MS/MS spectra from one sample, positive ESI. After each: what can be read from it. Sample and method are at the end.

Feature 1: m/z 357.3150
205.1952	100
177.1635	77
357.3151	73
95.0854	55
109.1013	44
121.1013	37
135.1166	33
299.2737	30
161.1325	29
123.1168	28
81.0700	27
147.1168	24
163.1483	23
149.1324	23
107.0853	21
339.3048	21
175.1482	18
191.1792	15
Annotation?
The ion is C25H41O+. Estimated probability 0.99. It comes off at 9.0 min.
Annotated peaks: 357.3151 precursor; 339.3048 C25H39+ (H2O lost); 299.2737 C22H35+ (C3H6O lost); 205.1952 C15H25+; 191.1792 C14H23+; 177.1635 C13H21+; 175.1482 C13H19+; 163.1483 C12H19+; 161.1325 C12H17+; 149.1324 C11H17+; 147.1168 C11H15+; 109.1013 C8H13+; 107.0853 C8H11+; 95.0854 C7H11+; 81.0700 C6H9+

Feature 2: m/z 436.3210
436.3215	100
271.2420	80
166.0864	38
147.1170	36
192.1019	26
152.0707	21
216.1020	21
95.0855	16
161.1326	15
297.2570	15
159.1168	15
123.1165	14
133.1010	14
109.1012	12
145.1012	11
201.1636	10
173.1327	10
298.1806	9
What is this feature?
Precursor ion composition C29H42NO2+; no structure assigned. It comes off at 9.3 min.
Annotated peaks: 436.3215 precursor; 298.1806 C19H24NO2+; 297.2570 C22H33+; 271.2420 C20H31+; 216.1020 C13H14NO2+; 201.1636 C15H21+; 192.1019 C11H14NO2+; 173.1327 C13H17+; 166.0864 C9H12NO2+; 161.1326 C12H17+; 159.1168 C12H15+; 152.0707 C8H10NO2+; 147.1170 C11H15+; 145.1012 C11H13+; 109.1012 C8H13+; 95.0855 C7H11+

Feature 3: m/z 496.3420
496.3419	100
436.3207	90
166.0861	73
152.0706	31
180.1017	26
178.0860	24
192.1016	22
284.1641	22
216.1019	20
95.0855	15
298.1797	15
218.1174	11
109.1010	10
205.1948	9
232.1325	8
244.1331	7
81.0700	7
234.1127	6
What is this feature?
The ion is C31H46NO4+. Estimated probability 0.99. It comes off at 9.1 min.
Annotated peaks: 496.3419 precursor; 436.3207 C29H42NO2+ (C2H4O2 lost); 298.1797 C19H24NO2+; 284.1641 C18H22NO2+; 244.1331 C15H18NO2+; 234.1127 C13H16NO3+; 232.1325 C14H18NO2+; 218.1174 C13H16NO2+; 216.1019 C13H14NO2+; 205.1948 C15H25+; 192.1016 C11H14NO2+; 180.1017 C10H14NO2+; 178.0860 C10H12NO2+; 166.0861 C9H12NO2+; 152.0706 C8H10NO2+; 109.1010 C8H13+; 95.0855 C7H11+; 81.0700 C6H9+

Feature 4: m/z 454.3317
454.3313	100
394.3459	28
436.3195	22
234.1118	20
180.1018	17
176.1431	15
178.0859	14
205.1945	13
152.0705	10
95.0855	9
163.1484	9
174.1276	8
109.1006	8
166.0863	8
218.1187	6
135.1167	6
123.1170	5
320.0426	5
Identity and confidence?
The ion is C29H44NO3+. Estimated probability 0.99. It comes off at 9.6 min.
Annotated peaks: 454.3313 precursor; 436.3195 C29H42NO2+ (H2O lost); 234.1118 C13H16NO3+; 205.1945 C15H25+; 180.1018 C10H14NO2+; 178.0859 C10H12NO2+; 176.1431 C12H18N+; 174.1276 C12H16N+; 166.0863 C9H12NO2+; 163.1484 C12H19+; 152.0705 C8H10NO2+; 109.1006 C8H13+; 95.0855 C7H11+

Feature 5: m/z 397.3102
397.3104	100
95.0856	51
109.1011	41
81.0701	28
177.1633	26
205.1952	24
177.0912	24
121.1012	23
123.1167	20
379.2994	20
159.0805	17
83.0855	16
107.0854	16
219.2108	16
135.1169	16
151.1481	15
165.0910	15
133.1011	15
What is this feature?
The ion is C27H41O2+. Estimated probability 1.00. It comes off at 9.3 min.
Annotated peaks: 397.3104 precursor; 379.2994 C27H39O+ (H2O lost); 219.2108 C16H27+; 205.1952 C15H25+; 177.1633 C13H21+; 177.0912 C11H13O2+; 165.0910 C10H13O2+; 159.0805 C11H11O+; 151.1481 C11H19+; 109.1011 C8H13+; 107.0854 C8H11+; 95.0856 C7H11+; 83.0855 C6H11+; 81.0701 C6H9+

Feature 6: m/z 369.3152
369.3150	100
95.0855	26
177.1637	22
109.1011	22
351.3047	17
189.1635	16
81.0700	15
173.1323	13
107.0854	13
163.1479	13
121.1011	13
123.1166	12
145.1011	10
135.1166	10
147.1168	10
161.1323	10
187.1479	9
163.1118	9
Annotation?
The ion is C26H41O+. Estimated probability 0.99. It comes off at 9.1 min.
Annotated peaks: 369.3150 precursor; 351.3047 C26H39+ (H2O lost); 189.1635 C14H21+; 187.1479 C14H19+; 177.1637 C13H21+; 173.1323 C13H17+; 163.1479 C12H19+; 163.1118 C11H15O+; 161.1323 C12H17+; 147.1168 C11H15+; 145.1011 C11H13+; 109.1011 C8H13+; 107.0854 C8H11+; 95.0855 C7H11+; 81.0700 C6H9+

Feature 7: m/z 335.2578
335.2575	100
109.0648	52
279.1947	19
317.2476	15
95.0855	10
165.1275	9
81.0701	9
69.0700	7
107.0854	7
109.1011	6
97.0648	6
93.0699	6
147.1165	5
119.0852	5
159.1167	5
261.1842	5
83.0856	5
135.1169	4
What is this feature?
The ion is C21H35O3+. Estimated probability 1.00. It comes off at 9.3 min.
Annotated peaks: 335.2575 precursor; 317.2476 C21H33O2+ (H2O lost); 279.1947 C17H27O3+ (C4H8 lost); 261.1842 C17H25O2+ (C4H10O lost); 165.1275 C11H17O+; 159.1167 C12H15+; 147.1165 C11H15+; 119.0852 C9H11+; 109.1011 C8H13+; 109.0648 C7H9O+; 107.0854 C8H11+; 97.0648 C6H9O+; 95.0855 C7H11+; 93.0699 C7H9+; 83.0856 C6H11+; 81.0701 C6H9+; 69.0700 C5H9+

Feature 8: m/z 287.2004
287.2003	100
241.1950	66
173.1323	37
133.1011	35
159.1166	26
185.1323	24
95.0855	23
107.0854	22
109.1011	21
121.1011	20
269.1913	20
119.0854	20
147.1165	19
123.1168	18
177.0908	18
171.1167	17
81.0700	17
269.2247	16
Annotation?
The ion is C19H27O2+. Estimated probability 1.00. It comes off at 9.0 min.
Annotated peaks: 287.2003 precursor; 241.1950 C18H25+ (CH2O2 lost); 185.1323 C14H17+; 177.0908 C11H13O2+; 173.1323 C13H17+; 171.1167 C13H15+; 159.1166 C12H15+; 147.1165 C11H15+; 119.0854 C9H11+; 109.1011 C8H13+; 107.0854 C8H11+; 95.0855 C7H11+; 81.0700 C6H9+

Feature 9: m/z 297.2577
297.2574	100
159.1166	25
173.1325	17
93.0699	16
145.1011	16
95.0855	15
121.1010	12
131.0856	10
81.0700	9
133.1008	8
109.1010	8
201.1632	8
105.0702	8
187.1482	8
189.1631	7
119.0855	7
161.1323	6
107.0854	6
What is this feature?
The ion is C22H33+. Estimated probability 0.92. It comes off at 9.5 min.
Annotated peaks: 297.2574 precursor; 201.1632 C15H21+ (C7H12 lost); 189.1631 C14H21+; 187.1482 C14H19+; 173.1325 C13H17+; 161.1323 C12H17+; 159.1166 C12H15+; 145.1011 C11H13+; 131.0856 C10H11+; 119.0855 C9H11+; 109.1010 C8H13+; 107.0854 C8H11+; 105.0702 C8H9+; 95.0855 C7H11+; 93.0699 C7H9+; 81.0700 C6H9+

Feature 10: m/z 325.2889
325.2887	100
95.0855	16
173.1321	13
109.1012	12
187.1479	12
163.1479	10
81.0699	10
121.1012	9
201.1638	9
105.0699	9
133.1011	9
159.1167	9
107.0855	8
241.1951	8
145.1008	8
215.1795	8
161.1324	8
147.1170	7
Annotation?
The ion is C24H37+. Estimated probability 0.94. It comes off at 9.0 min.
Annotated peaks: 325.2887 precursor; 241.1951 C18H25+ (C6H12 lost); 215.1795 C16H23+; 201.1638 C15H21+; 187.1479 C14H19+; 173.1321 C13H17+; 163.1479 C12H19+; 161.1324 C12H17+; 159.1167 C12H15+; 147.1170 C11H15+; 145.1008 C11H13+; 109.1012 C8H13+; 107.0855 C8H11+; 105.0699 C8H9+; 95.0855 C7H11+; 81.0699 C6H9+

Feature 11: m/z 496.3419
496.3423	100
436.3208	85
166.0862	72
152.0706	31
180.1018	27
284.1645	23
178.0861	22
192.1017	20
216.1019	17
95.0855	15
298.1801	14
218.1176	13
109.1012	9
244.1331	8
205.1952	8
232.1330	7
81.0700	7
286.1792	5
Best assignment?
The ion is C31H46NO4+. Estimated probability 0.99. It comes off at 9.5 min.
Annotated peaks: 496.3423 precursor; 436.3208 C29H42NO2+ (C2H4O2 lost); 298.1801 C19H24NO2+; 286.1792 C18H24NO2+; 284.1645 C18H22NO2+; 244.1331 C15H18NO2+; 232.1330 C14H18NO2+; 218.1176 C13H16NO2+; 216.1019 C13H14NO2+; 205.1952 C15H25+; 192.1017 C11H14NO2+; 180.1018 C10H14NO2+; 178.0861 C10H12NO2+; 166.0862 C9H12NO2+; 152.0706 C8H10NO2+; 109.1012 C8H13+; 95.0855 C7H11+; 81.0700 C6H9+

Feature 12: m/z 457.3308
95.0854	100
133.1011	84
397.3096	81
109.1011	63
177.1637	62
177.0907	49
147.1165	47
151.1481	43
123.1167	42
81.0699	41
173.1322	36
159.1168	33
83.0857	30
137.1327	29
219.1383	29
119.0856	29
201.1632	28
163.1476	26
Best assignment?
The ion is C29H45O4+. Class: Prenol lipids. Estimated probability 1.00. It comes off at 9.0 min.
Annotated peaks: 397.3096 C27H41O2+ (C2H4O2 lost); 219.1383 C14H19O2+; 201.1632 C15H21+; 177.1637 C13H21+; 177.0907 C11H13O2+; 173.1322 C13H17+; 163.1476 C12H19+; 159.1168 C12H15+; 151.1481 C11H19+; 147.1165 C11H15+; 137.1327 C10H17+; 119.0856 C9H11+; 109.1011 C8H13+; 95.0854 C7H11+; 83.0857 C6H11+; 81.0699 C6H9+

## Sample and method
Source given for the study: environmental samples
MS platform: Q Exactive
Study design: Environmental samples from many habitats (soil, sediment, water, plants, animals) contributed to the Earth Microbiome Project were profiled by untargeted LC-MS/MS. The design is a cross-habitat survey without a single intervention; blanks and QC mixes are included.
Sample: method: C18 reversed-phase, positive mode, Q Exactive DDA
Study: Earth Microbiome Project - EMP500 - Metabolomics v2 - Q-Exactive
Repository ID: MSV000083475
